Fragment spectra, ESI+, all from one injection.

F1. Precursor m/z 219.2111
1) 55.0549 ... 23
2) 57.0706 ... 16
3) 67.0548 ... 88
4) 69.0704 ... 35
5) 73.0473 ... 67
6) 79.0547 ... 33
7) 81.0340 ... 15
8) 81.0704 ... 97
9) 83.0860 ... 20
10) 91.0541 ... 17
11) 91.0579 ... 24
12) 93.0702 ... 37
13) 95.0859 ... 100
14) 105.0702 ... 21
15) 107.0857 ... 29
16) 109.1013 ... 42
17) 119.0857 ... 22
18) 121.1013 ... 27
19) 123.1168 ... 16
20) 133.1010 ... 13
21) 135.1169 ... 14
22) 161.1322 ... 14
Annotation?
Ion formula C16H27+; adduct and structure open. It comes off at 7 s.
Chance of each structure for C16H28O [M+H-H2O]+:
  1-(2-ethylcyclopropyl)undeca-2,4-dien-6-ol, CCCCCC(O)C=CC=CCC1CC1CC, p=0.08
  CCC=CCC=CC=CC(O)CCCCCC (in silico), p=0.04
  something else, p=0.88
Peak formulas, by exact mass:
  55.0549: C4H7+
  57.0706: C4H9+
  67.0548: C5H7+
  69.0704: C5H9+
  79.0547: C6H7+
  81.0704: C6H9+
  83.0860: C6H11+
  91.0541: C7H7+
  93.0702: C7H9+
  95.0859: C7H11+
  105.0702: C8H9+
  107.0857: C8H11+
  109.1013: C8H13+
  119.0857: C9H11+
  121.1013: C9H13+ (C7H14 lost)
  123.1168: C9H15+ (C7H12 lost)
  133.1010: C10H13+ (C6H14 lost)
  135.1169: C10H15+ (C6H12 lost)
  161.1322: C12H17+ (C4H10 lost)

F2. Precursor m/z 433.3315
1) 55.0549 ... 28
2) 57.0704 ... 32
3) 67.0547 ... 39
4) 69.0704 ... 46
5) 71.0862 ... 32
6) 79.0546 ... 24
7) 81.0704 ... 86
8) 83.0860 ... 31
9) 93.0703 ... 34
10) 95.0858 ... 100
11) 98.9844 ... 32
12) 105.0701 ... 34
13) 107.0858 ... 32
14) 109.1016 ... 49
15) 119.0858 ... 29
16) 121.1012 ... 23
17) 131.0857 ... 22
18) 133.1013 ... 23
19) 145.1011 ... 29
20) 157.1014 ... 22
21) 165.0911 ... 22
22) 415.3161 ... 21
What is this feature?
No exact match. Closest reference: Ponasterone A, CC(C)CCC(O)C(C)(O)C1CCC2(O)C3=CC(=O)C4CC(O)C(O)CC4(C)C3CCC12C ([M+H]+ 465.3211), shifted by -31.9898 (-O2). Ion C27H45O4+, neutral C27H44O4. Treat the relationship as a lead only. It comes off at 9 s.
Peak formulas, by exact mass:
  55.0549: C4H7+
  57.0704: C4H9+
  67.0547: C5H7+
  69.0704: C5H9+
  71.0862: C5H11+
  79.0546: C6H7+
  81.0704: C6H9+
  83.0860: C6H11+
  93.0703: C7H9+
  95.0858: C7H11+
  105.0701: C8H9+
  107.0858: C8H11+
  109.1016: C8H13+
  119.0858: C9H11+
  121.1012: C9H13+
  131.0857: C10H11+
  133.1013: C10H13+
  145.1011: C11H13+
  157.1014: C12H13+

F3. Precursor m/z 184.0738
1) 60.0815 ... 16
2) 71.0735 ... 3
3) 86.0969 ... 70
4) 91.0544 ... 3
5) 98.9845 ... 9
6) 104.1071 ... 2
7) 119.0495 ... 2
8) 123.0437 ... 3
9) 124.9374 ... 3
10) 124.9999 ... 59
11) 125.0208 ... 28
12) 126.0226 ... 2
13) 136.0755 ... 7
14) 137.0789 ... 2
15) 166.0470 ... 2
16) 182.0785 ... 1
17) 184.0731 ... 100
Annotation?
[M+H]+, C5H14NO4P, C[N+](C)(C)CCOP(=O)([O-])O, Phosphocholine [level 2]. Belongs to Organonitrogen compounds. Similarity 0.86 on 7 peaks. It comes off at 16 s.
Peak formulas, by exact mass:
  60.0815: C3H10N+ protonated trimethylamine
  86.0969: C5H12N+ (H3PO4 lost)
  98.9845: H4O4P+ (C5H11N lost)
  104.1071: C5H14NO+ choline
  124.9999: C2H6O4P+ (C3H9N lost)
  184.0731: precursor

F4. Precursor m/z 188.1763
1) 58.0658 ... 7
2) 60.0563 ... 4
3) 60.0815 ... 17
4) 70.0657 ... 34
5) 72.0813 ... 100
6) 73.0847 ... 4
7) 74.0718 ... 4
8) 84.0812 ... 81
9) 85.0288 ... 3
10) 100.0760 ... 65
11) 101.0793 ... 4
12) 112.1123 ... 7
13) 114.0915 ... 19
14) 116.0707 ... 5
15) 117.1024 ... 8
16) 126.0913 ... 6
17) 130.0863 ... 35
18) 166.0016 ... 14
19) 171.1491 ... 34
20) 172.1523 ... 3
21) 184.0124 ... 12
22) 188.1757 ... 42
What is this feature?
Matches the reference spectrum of N1-Acetylspermidine. Formula C9H21N3O, ion [M+H]+, structure CC(=O)NCCCNCCCCN. It comes off at 19 s.
Peak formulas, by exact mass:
  58.0658: C3H8N+
  60.0815: C3H10N+
  70.0657: C4H8N+
  72.0813: C4H10N+
  84.0812: C5H10N+
  100.0760: C5H10NO+ (C4H12N2 lost)
  112.1123: C7H14N+ (C2H8N2O lost)
  114.0915: C6H12NO+ (C3H10N2 lost)
  117.1024: C5H13N2O+ (C4H9N lost)
  171.1491: C9H19N2O+ (NH3 lost)
  188.1757: precursor

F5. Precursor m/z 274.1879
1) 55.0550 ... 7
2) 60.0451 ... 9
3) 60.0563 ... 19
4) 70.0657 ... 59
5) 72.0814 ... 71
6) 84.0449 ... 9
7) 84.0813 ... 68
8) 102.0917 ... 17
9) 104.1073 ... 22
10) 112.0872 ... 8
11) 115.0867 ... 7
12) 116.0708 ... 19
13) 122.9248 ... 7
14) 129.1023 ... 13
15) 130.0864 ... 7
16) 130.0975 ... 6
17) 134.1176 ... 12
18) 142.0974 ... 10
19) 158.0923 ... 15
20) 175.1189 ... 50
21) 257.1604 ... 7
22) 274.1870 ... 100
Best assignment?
Ion formula probably C11H24N5O3+. Class: Carboxylic acids and derivatives. It comes off at 20 s.
Peak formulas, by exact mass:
  55.0550: C4H7+
  60.0451: C2H6NO+
  70.0657: C4H8N+
  72.0814: C4H10N+
  84.0449: C4H6NO+
  84.0813: C5H10N+
  102.0917: C5H12NO+
  104.1073: C5H14NO+
  112.0872: C5H10N3+
  115.0867: C5H11N2O+
  116.0708: C5H10NO2+
  129.1023: C6H13N2O+
  130.0864: C6H12NO2+
  130.0975: C5H12N3O+
  134.1176: C6H16NO2+
  142.0974: C6H12N3O+
  158.0923: C6H12N3O2+
  175.1189: C6H15N4O2+ (C5H9NO lost)
  257.1604: C11H21N4O3+ (NH3 lost)
  274.1870: precursor

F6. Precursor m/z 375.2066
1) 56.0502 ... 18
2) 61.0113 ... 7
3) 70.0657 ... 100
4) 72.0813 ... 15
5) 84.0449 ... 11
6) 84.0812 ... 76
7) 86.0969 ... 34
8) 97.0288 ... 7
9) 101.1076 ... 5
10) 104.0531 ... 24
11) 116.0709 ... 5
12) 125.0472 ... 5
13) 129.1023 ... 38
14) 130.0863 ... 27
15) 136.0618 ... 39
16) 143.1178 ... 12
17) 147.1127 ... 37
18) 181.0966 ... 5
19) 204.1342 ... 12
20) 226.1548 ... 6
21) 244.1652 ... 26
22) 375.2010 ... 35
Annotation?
C16H31N4O4S+; most likely C16H30N4O4S as [M+H]+. No structure assigned. Class: Carboxylic acids and derivatives. It comes off at 29 s.
Chance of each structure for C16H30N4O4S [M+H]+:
  Met-Lys-Pro, CSCCC(N)C(=O)NC(CCCCN)C(=O)N1CCCC1C(=O)O, p=0.43
  something else, p=0.57
Peak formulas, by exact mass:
  56.0502: C3H6N+
  61.0113: C2H5S+
  70.0657: C4H8N+
  72.0813: C4H10N+
  84.0449: C4H6NO+
  84.0812: C5H10N+
  86.0969: C5H12N+
  97.0288: C5H5O2+
  101.1076: C5H13N2+
  104.0531: C4H10NS+
  116.0709: C5H10NO2+
  129.1023: C6H13N2O+
  130.0863: C6H12NO2+
  143.1178: C7H15N2O+
  147.1127: C6H15N2O2+
  181.0966: C9H13N2O2+
  204.1342: C8H18N3O3+
  226.1548: C11H20N3O2+
  244.1652: C11H22N3O3+

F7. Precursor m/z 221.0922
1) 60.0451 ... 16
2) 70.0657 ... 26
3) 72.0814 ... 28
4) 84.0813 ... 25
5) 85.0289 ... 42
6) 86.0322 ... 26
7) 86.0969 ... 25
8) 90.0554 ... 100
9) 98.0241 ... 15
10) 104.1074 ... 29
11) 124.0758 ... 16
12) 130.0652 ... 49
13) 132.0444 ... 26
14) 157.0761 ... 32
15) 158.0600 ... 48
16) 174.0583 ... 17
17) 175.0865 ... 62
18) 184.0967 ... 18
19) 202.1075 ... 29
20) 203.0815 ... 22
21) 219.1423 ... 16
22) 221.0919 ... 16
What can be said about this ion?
C11H13N2O3+; most likely C11H12N2O3 as [M+H]+. No structure assigned. It comes off at 30 s.
Chance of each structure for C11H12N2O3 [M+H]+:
  Oxindolylalanine, NC(CC1C(=O)Nc2ccccc21)C(=O)O, p=0.55
  2-(3-amino-2-oxo-3,4-dihydro-1H-quinolin-4-yl)acetic acid, NC1C(=O)Nc2ccccc2C1CC(=O)O, p=0.04
  2-amino-3-(3-hydroxyindol-3-yl)propanoic acid, NC(CC1(O)C=Nc2ccccc21)C(=O)O, p=0.04
  O=C(O)C1CC2(O)c3ccccc3NC2N1, p=0.04
  something else, p=0.33
Peak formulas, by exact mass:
  60.0451: C2H6NO+
  70.0657: C4H8N+
  84.0813: C5H10N+
  85.0289: C4H5O2+
  90.0554: C3H8NO2+
  98.0241: C4H4NO2+
  124.0758: C7H10NO+ (C4H3NO2 lost)
  130.0652: C9H8N+ (C2H5NO3 lost)
  132.0444: C8H6NO+ (C3H7NO2 lost)
  157.0761: C10H9N2+ (CH2O2 + H2O lost)
  158.0600: C10H8NO+ (CH5NO2 lost)
  175.0865: C10H11N2O+ (CH2O2 lost)
  203.0815: C11H11N2O2+ (H2O lost)
  221.0919: precursor

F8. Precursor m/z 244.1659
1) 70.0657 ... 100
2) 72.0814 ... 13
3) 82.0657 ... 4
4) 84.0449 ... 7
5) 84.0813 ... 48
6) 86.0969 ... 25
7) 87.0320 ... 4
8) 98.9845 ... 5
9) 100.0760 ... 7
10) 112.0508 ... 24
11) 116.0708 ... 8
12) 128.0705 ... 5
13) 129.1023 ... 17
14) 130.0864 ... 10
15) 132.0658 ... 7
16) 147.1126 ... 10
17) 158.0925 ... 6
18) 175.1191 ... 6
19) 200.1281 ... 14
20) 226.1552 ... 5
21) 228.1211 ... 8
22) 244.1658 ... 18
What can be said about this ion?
C11H22N3O3+; most likely C11H21N3O3 as [M+H]+. No structure assigned. Class: Carboxylic acids and derivatives. It comes off at 31 s.
Peak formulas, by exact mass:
  70.0657: C4H8N+
  72.0814: C4H10N+
  82.0657: C5H8N+
  84.0449: C4H6NO+
  84.0813: C5H10N+
  86.0969: C5H12N+
  100.0760: C5H10NO+
  112.0508: C4H6N3O+
  116.0708: C5H10NO2+
  128.0705: C6H10NO2+
  129.1023: C6H13N2O+
  130.0864: C6H12NO2+
  132.0658: C5H10NO3+
  147.1126: C6H15N2O2+ (C5H7NO lost)
  158.0925: C6H12N3O2+ (C5H10O lost)
  200.1281: C10H18NO3+ (CH4N2 lost)
  226.1552: C11H20N3O2+ (H2O lost)
  244.1658: precursor

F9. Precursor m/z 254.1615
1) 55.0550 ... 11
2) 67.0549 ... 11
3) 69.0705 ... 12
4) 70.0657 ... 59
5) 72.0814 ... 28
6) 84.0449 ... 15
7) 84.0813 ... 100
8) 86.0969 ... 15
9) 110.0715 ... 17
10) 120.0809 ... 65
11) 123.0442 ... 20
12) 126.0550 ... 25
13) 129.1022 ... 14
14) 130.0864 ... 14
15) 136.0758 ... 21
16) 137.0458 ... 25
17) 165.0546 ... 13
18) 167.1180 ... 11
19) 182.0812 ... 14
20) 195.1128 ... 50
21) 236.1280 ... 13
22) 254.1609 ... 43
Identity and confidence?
Precursor ion composition C11H20N5O2+; no structure assigned. It comes off at 32 s.
Peak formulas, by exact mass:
  55.0550: C4H7+
  67.0549: C5H7+
  69.0705: C5H9+
  70.0657: C4H8N+
  72.0814: C4H10N+
  84.0449: C4H6NO+
  84.0813: C5H10N+
  86.0969: C5H12N+
  110.0715: C5H8N3+
  120.0809: C8H10N+
  123.0442: C7H7O2+
  126.0550: C6H8NO2+
  129.1022: C6H13N2O+
  130.0864: C6H12NO2+
  136.0758: C8H10NO+
  137.0458: C5H5N4O+
  165.0546: C7H7N3O2+•
  167.1180: C9H15N2O+ (C2H5N3O lost)
  182.0812: C7H10N4O2+•
  195.1128: C10H15N2O2+ (CH5N3 lost)
  236.1280: C11H16N4O2+•
  254.1609: precursor

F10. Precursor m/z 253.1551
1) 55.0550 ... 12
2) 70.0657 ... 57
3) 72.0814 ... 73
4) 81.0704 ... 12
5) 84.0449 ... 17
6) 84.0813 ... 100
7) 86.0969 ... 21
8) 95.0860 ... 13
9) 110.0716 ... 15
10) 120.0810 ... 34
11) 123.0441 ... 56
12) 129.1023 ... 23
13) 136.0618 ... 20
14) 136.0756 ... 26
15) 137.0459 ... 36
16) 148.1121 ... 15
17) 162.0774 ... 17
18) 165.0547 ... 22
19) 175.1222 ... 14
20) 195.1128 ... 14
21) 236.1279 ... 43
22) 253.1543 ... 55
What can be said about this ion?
Ion formula probably C13H21N2O3+. It comes off at 38 s.
Chance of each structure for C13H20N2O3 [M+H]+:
  NCCCCNC(Cc1ccc(O)cc1)C(=O)O, p=0.48
  N-(4-aminobutyl)-3-(3,4-dihydroxyphenyl)propanimidic acid, NCCCCNC(=O)CCc1ccc(O)c(O)c1, p=0.06
  NCCCCNC(=O)C(O)Cc1ccc(O)cc1 (in silico), p=0.05
  something else, p=0.41
Peak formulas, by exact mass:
  55.0550: C4H7+
  70.0657: C4H8N+
  72.0814: C4H10N+
  81.0704: C6H9+
  84.0449: C4H6NO+
  84.0813: C5H10N+
  86.0969: C5H12N+
  95.0860: C7H11+
  120.0810: C8H10N+
  123.0441: C7H7O2+
  129.1023: C6H13N2O+
  136.0756: C8H10NO+
  148.1121: C10H14N+
  165.0547: C9H9O3+ (C4H12N2 lost)
  195.1128: C10H15N2O2+ (C3H6O lost)
  236.1279: C13H18NO3+ (NH3 lost)
  253.1543: precursor

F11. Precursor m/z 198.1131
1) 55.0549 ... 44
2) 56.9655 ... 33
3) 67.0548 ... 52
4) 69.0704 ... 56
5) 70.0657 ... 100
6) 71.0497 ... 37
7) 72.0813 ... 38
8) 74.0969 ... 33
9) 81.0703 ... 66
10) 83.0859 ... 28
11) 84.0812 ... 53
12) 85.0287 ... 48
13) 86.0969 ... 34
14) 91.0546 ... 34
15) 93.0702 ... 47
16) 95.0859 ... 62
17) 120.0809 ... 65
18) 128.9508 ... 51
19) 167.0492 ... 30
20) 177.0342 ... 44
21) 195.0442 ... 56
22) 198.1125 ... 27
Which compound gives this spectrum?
Ion formula C10H16NO3+; adduct and structure open. It comes off at 93 s.
Chance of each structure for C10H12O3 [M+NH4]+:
  Coniferyl alcohol, COc1cc(C=CCO)ccc1O, p=0.20
  something else, p=0.80
Peak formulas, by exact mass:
  55.0549: C4H7+
  67.0548: C5H7+
  69.0704: C5H9+
  70.0657: C4H8N+
  71.0497: C4H7O+
  72.0813: C4H10N+
  74.0969: C4H12N+
  81.0703: C6H9+
  83.0859: C6H11+
  84.0812: C5H10N+
  85.0287: C4H5O2+
  86.0969: C5H12N+
  91.0546: C7H7+
  93.0702: C7H9+
  95.0859: C7H11+
  120.0809: C8H10N+ (C2H6O3 lost)
  198.1125: precursor

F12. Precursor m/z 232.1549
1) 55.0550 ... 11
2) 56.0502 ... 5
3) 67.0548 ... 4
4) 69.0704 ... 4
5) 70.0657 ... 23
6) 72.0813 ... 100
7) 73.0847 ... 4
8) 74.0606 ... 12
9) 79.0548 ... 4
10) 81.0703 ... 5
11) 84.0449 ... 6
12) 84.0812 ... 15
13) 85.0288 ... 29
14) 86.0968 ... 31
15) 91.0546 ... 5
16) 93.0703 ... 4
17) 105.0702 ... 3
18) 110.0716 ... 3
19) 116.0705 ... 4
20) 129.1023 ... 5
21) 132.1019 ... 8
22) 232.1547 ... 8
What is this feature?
Ion formula C11H22NO4+; adduct and structure open. Class: Fatty Acyls. It comes off at 117 s.
Peak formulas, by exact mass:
  55.0550: C4H7+
  56.0502: C3H6N+
  69.0704: C5H9+
  70.0657: C4H8N+
  72.0813: C4H10N+
  74.0606: C3H8NO+
  81.0703: C6H9+
  84.0449: C4H6NO+
  84.0812: C5H10N+
  85.0288: C4H5O2+
  86.0968: C5H12N+
  91.0546: C7H7+
  132.1019: C6H14NO2+
  232.1547: precursor

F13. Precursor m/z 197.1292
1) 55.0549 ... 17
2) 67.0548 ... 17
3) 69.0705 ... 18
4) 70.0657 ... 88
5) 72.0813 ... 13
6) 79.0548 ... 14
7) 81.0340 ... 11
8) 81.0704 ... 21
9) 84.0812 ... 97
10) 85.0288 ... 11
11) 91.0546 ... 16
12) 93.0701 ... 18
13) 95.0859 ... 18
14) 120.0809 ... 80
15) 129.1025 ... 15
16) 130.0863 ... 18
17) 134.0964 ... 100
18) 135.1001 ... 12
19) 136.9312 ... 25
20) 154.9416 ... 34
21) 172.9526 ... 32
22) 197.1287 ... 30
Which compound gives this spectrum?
Ion formula C10H17N2O2+; adduct and structure open. Possibly formed in the source. It comes off at 119 s.
Peak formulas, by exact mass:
  55.0549: C4H7+
  67.0548: C5H7+
  69.0705: C5H9+
  70.0657: C4H8N+
  72.0813: C4H10N+
  79.0548: C6H7+
  81.0340: C5H5O+
  81.0704: C6H9+
  84.0812: C5H10N+
  85.0288: C4H5O2+
  91.0546: C7H7+
  93.0701: C7H9+
  95.0859: C7H11+
  120.0809: C8H10N+ (C2H7NO2 lost)
  129.1025: C6H13N2O+ (C4H4O lost)
  130.0863: C6H12NO2+ (C4H5N lost)
  134.0964: C9H12N+ (CH5NO2 lost)
  197.1287: precursor

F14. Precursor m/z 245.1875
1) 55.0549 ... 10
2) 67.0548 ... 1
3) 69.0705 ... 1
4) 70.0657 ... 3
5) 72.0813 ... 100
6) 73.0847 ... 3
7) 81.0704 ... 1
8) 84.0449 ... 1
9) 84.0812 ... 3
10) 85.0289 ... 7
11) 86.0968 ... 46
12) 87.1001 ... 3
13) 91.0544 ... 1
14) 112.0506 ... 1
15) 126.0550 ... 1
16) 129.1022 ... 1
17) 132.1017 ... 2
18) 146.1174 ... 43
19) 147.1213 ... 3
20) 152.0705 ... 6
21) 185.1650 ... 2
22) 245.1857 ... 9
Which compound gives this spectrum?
C12H25N2O3+; most likely C12H24N2O3 as [M+H]+. No structure assigned. Class: Carboxylic acids and derivatives. It comes off at 140 s.
Peak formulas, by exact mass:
  55.0549: C4H7+
  72.0813: C4H10N+
  85.0289: C4H5O2+
  86.0968: C5H12N+
  146.1174: C7H16NO2+ (C5H9NO lost)
  245.1857: precursor

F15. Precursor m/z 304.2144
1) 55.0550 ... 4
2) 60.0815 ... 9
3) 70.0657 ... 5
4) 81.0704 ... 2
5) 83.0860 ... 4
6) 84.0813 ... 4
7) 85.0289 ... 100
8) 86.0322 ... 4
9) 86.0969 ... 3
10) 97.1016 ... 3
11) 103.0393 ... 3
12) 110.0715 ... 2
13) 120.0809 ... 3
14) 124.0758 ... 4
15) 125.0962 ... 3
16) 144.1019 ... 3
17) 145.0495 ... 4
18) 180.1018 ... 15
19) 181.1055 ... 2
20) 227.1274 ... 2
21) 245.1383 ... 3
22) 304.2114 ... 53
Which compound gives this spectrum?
Ion formula C15H30NO5+; adduct and structure open. Class: Fatty Acyls. It comes off at 141 s.
Peak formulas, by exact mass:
  55.0550: C4H7+
  60.0815: C3H10N+
  70.0657: C4H8N+
  84.0813: C5H10N+
  85.0289: C4H5O2+
  124.0758: C7H10NO+
  145.0495: C6H9O4+
  304.2114: precursor

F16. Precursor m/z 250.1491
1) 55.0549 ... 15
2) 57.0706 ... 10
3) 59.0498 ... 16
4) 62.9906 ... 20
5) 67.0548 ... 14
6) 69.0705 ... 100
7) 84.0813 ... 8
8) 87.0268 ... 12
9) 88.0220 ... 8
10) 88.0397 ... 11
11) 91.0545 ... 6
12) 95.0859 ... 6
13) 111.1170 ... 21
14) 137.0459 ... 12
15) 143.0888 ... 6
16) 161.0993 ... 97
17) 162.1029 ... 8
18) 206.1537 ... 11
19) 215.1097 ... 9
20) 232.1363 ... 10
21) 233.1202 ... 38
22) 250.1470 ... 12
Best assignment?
C11H24NO3S+; most likely C11H23NO3S as [M+H]+. No structure assigned. Class: Carboxylic acids and derivatives. It comes off at 143 s.
Chance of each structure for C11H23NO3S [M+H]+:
  2-amino-3-(8-hydroxyoctylsulfanyl)propanoic acid, NC(CSCCCCCCCCO)C(=O)O, p=0.12
  CCCCCC(O)CCSCC(N)C(=O)O (in silico), p=0.05
  CCCCCCC(O)CSCC(N)C(=O)O (in silico), p=0.03
  something else, p=0.80
Peak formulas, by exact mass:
  55.0549: C4H7+
  57.0706: C4H9+
  59.0498: C3H7O+
  62.9906: CH3OS+
  67.0548: C5H7+
  69.0705: C5H9+
  84.0813: C5H10N+
  87.0268: C4H7S+
  88.0220: C3H6NS+
  88.0397: C3H6NO2+
  91.0545: C7H7+
  95.0859: C7H11+
  111.1170: C8H15+
  143.0888: C8H15S+
  161.0993: C8H17OS+ (C3H7NO2 lost)
  215.1097: C11H19O2S+ (H2O + NH3 lost)
  232.1363: C11H22NO2S+ (H2O lost)
  233.1202: C11H21O3S+ (NH3 lost)
  250.1470: precursor

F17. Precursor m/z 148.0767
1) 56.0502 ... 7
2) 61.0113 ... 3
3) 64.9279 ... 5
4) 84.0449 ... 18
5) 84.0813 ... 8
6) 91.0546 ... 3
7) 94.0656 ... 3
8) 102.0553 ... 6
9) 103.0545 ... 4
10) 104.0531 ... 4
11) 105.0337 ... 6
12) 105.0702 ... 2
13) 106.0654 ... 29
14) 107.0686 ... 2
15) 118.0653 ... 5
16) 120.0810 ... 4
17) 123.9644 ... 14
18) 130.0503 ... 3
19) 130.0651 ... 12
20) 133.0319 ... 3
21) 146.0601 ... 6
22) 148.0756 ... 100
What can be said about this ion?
C9H10NO+; most likely C9H9NO as [M+H]+. No structure assigned. It comes off at 145 s.
Chance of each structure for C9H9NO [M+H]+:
  O=C1CCc2ccccc2N1, p=0.34
  something else, p=0.66
Peak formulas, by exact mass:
  56.0502: C3H6N+ (C6H4O lost)
  84.0449: C4H6NO+ (C5H4 lost)
  91.0546: C7H7+ (C2H3NO lost)
  94.0656: C6H8N+ (C3H2O lost)
  103.0545: C8H7+ (CH3NO lost)
  105.0337: C7H5O+ (C2H5N lost)
  105.0702: C8H9+ (HNCO lost)
  106.0654: C7H8N+ (C2H2O lost)
  118.0653: C8H8N+ (CH2O lost)
  120.0810: C8H10N+ (CO lost)
  130.0651: C9H8N+ (H2O lost)
  148.0756: precursor

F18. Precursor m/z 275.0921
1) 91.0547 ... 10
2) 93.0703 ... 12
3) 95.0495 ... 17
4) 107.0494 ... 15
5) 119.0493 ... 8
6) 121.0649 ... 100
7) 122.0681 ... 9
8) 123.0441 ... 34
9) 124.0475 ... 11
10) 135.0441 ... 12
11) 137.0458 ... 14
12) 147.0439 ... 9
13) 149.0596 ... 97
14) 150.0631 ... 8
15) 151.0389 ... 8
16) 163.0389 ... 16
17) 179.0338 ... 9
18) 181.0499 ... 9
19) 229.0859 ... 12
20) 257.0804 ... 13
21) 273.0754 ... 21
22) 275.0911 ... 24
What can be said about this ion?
C15H15O5+; most likely C15H14O5 as [M+H]+. No structure assigned. It comes off at 153 s.
Chance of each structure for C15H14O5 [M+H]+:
  3'-Hydroxy-O-desmethylangolensin, CC(C(=O)c1ccc(O)c(O)c1O)c1ccc(O)cc1, p=0.18
  5'-Hydroxy-O-desmethylangolensin, CC(C(=O)c1cc(O)c(O)cc1O)c1ccc(O)cc1, p=0.17
  6'-Hydroxy-O-desmethylangolensin, CC(C(=O)c1c(O)cc(O)cc1O)c1ccc(O)cc1, p=0.05
  2,5-dihydroxy-4-[1-(4-hydroxyphenyl)ethyl]benzoic acid, CC(c1ccc(O)cc1)c1cc(O)c(C(=O)O)cc1O, p=0.04
  something else, p=0.56
Peak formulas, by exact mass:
  91.0547: C7H7+
  93.0703: C7H9+
  95.0495: C6H7O+
  107.0494: C7H7O+
  119.0493: C8H7O+
  121.0649: C8H9O+
  123.0441: C7H7O2+
  135.0441: C8H7O2+
  147.0439: C9H7O2+
  149.0596: C9H9O2+
  151.0389: C8H7O3+
  163.0389: C9H7O3+
  179.0338: C9H7O4+ (C6H8O lost)
  181.0499: C9H9O4+ (C6H6O lost)
  229.0859: C14H13O3+ (CH2O2 lost)
  257.0804: C15H13O4+ (H2O lost)
  275.0911: precursor

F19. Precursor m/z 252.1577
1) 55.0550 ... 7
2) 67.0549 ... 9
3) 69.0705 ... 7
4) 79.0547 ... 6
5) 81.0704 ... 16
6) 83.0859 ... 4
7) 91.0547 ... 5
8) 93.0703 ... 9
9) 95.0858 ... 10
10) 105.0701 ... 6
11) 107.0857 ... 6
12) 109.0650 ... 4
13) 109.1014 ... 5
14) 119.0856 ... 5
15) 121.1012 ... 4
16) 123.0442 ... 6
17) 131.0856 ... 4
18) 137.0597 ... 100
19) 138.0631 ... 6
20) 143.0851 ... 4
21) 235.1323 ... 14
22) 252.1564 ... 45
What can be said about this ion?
Ion formula C12H23NNaO3+; adduct and structure open. This ion alone may not settle the call. It comes off at 154 s.
Peak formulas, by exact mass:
  55.0550: C4H7+
  67.0549: C5H7+
  69.0705: C5H9+
  79.0547: C6H7+
  81.0704: C6H9+
  83.0859: C6H11+
  91.0547: C7H7+
  93.0703: C7H9+
  95.0858: C7H11+
  105.0701: C8H9+
  107.0857: C8H11+
  109.0650: C7H9O+
  109.1014: C8H13+
  119.0856: C9H11+
  123.0442: C7H7O2+
  137.0597: C8H9O2+
  235.1323: C12H20NaO3+ (NH3 lost)
  252.1564: precursor

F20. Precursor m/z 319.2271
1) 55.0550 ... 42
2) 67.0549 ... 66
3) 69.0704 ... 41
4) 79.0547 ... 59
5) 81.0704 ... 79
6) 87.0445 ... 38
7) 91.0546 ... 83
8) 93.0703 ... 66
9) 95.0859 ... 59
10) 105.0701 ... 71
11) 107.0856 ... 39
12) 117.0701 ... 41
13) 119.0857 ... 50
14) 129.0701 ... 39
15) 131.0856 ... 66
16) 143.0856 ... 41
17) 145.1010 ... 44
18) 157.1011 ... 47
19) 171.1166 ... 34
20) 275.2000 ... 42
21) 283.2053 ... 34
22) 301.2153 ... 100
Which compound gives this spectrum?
Ion formula C20H31O3+; adduct and structure open. It comes off at 157 s.
Chance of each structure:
  PGB1, CCCCCC(O)C=CC1=C(CCCCCCC(=O)O)C(=O)CC1 as [M+H-H2O]+, p=0.30
  dinoprost, CCCCCC(O)C=CC1C(O)CC(O)C1CC=CCCCC(=O)O as [M+H-2H2O]+, p=0.13
  Prostaglandin F2-alpha 1,9-lactone, CCCCCC(O)C=CC1C(O)CC2OC(=O)CCCC=CCC21 as [M+H-H2O]+, p=0.04
  something else, p=0.53
Peak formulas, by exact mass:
  55.0550: C4H7+
  67.0549: C5H7+
  69.0704: C5H9+
  79.0547: C6H7+
  81.0704: C6H9+
  87.0445: C4H7O2+
  91.0546: C7H7+
  93.0703: C7H9+
  95.0859: C7H11+
  105.0701: C8H9+
  107.0856: C8H11+
  117.0701: C9H9+
  119.0857: C9H11+
  129.0701: C10H9+
  131.0856: C10H11+
  143.0856: C11H11+
  145.1010: C11H13+
  157.1011: C12H13+
  171.1166: C13H15+
  275.2000: C18H27O2+ (C2H4O lost)
  283.2053: C20H27O+ (2 H2O lost)
  301.2153: C20H29O2+ (H2O lost)

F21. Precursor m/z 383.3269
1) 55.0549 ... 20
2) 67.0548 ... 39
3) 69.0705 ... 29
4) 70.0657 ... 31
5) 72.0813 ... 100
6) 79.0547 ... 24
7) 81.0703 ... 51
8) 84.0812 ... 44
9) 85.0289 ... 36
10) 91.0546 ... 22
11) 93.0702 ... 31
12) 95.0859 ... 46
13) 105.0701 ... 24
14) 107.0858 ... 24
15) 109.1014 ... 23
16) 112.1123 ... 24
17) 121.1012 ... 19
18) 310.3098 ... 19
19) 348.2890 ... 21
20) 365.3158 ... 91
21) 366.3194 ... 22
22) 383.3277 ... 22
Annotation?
C22H43N2O3+; most likely C22H42N2O3 as [M+H]+. No structure assigned. It comes off at 158 s.
Peak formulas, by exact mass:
  55.0549: C4H7+
  67.0548: C5H7+
  69.0705: C5H9+
  70.0657: C4H8N+
  72.0813: C4H10N+
  79.0547: C6H7+
  81.0703: C6H9+
  84.0812: C5H10N+
  85.0289: C4H5O2+
  91.0546: C7H7+
  93.0702: C7H9+
  95.0859: C7H11+
  105.0701: C8H9+
  107.0858: C8H11+
  109.1014: C8H13+
  112.1123: C7H14N+
  121.1012: C9H13+
  310.3098: C20H40NO+ (C2H3NO2 lost)
  348.2890: C22H38NO2+ (H2O + NH3 lost)
  365.3158: C22H41N2O2+ (H2O lost)
  383.3277: precursor

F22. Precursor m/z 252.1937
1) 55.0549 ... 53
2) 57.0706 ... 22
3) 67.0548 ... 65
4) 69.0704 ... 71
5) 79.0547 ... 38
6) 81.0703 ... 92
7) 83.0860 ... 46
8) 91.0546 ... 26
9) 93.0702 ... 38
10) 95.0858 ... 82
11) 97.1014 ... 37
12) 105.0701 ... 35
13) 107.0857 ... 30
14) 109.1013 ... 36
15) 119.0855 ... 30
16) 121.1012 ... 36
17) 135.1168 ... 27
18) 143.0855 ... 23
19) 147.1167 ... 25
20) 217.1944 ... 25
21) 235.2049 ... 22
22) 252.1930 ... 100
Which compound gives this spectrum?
Ion formula C13H27NNaO2+; adduct and structure open. This ion alone may not settle the call. It comes off at 159 s.
Peak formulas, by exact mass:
  55.0549: C4H7+
  57.0706: C4H9+
  67.0548: C5H7+
  69.0704: C5H9+
  79.0547: C6H7+
  81.0703: C6H9+
  83.0860: C6H11+
  91.0546: C7H7+
  93.0702: C7H9+
  95.0858: C7H11+
  97.1014: C7H13+
  105.0701: C8H9+
  107.0857: C8H11+
  109.1013: C8H13+
  119.0855: C9H11+
  121.1012: C9H13+
  135.1168: C10H15+
  147.1167: C11H15+
  252.1930: precursor

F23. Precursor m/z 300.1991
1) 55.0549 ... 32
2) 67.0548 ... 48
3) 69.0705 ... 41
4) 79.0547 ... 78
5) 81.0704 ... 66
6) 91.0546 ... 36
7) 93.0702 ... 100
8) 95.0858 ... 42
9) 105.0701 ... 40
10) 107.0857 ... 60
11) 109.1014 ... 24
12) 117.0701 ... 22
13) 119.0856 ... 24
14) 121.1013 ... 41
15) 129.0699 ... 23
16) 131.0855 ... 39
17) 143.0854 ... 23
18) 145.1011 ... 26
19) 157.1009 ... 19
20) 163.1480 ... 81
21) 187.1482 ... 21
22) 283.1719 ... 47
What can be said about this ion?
Ion formula C16H30NO2S+; adduct and structure open. It comes off at 161 s.
Peak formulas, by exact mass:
  55.0549: C4H7+
  67.0548: C5H7+
  69.0705: C5H9+
  79.0547: C6H7+
  81.0704: C6H9+
  91.0546: C7H7+
  93.0702: C7H9+
  95.0858: C7H11+
  105.0701: C8H9+
  107.0857: C8H11+
  109.1014: C8H13+
  117.0701: C9H9+
  119.0856: C9H11+
  121.1013: C9H13+
  129.0699: C10H9+
  131.0855: C10H11+
  143.0854: C11H11+
  145.1011: C11H13+
  157.1009: C12H13+
  163.1480: C12H19+
  187.1482: C14H19+
  283.1719: C16H27O2S+ (NH3 lost)

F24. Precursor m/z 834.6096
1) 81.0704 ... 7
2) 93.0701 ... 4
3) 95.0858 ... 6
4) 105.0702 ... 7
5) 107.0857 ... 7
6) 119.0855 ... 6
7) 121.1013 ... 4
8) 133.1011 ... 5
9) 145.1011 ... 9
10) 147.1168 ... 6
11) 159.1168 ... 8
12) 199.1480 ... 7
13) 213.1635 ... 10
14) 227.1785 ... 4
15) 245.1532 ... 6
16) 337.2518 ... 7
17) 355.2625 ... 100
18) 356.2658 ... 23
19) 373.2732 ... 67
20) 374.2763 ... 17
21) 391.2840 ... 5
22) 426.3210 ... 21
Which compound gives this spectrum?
Ion formula C48H84NO10+; adduct and structure open. It comes off at 163 s.
Peak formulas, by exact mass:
  81.0704: C6H9+
  93.0701: C7H9+
  95.0858: C7H11+
  105.0702: C8H9+
  107.0857: C8H11+
  119.0855: C9H11+
  121.1013: C9H13+
  133.1011: C10H13+
  145.1011: C11H13+
  147.1168: C11H15+
  159.1168: C12H15+
  199.1480: C15H19+
  213.1635: C16H21+
  245.1532: C16H21O2+
  337.2518: C24H33O+
  355.2625: C24H35O2+
  373.2732: C24H37O3+
  391.2840: C24H39O4+
  426.3210: C24H44NO5+

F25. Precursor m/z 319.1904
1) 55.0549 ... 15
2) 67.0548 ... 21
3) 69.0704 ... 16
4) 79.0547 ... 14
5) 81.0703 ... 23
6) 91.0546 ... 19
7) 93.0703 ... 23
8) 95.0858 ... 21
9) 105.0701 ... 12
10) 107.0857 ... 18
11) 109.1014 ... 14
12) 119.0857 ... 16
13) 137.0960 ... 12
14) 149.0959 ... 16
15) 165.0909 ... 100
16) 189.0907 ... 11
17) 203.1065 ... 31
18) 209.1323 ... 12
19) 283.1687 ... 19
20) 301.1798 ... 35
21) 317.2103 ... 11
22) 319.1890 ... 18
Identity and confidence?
C19H27O4+; most likely C19H26O4 as [M+H]+. No structure assigned. It comes off at 164 s.
Chance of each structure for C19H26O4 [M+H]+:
  Cc1c(C)c2c(c(C)c1O)C=CC(C)(CCCC(C)C(=O)O)O2 (in silico), p=0.12
  something else, p=0.88
Peak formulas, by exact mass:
  55.0549: C4H7+
  67.0548: C5H7+
  69.0704: C5H9+
  79.0547: C6H7+
  81.0703: C6H9+
  91.0546: C7H7+
  93.0703: C7H9+
  95.0858: C7H11+
  105.0701: C8H9+
  107.0857: C8H11+
  109.1014: C8H13+
  119.0857: C9H11+
  137.0960: C9H13O+
  149.0959: C10H13O+
  165.0909: C10H13O2+
  189.0907: C12H13O2+
  203.1065: C13H15O2+
  209.1323: C16H17+
  283.1687: C19H23O2+ (2 H2O lost)
  301.1798: C19H25O3+ (H2O lost)
  319.1890: precursor

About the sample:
Organism: Mus musculus
Mass spectrometer: Q Exactive Plus
Preparation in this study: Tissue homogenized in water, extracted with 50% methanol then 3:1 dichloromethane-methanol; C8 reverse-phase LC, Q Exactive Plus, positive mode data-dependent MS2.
Treatment: vehicle
Health: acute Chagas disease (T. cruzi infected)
Time: 10 days of treatment
Intestine segment position: A
Material: large intestine tissue
Dataset: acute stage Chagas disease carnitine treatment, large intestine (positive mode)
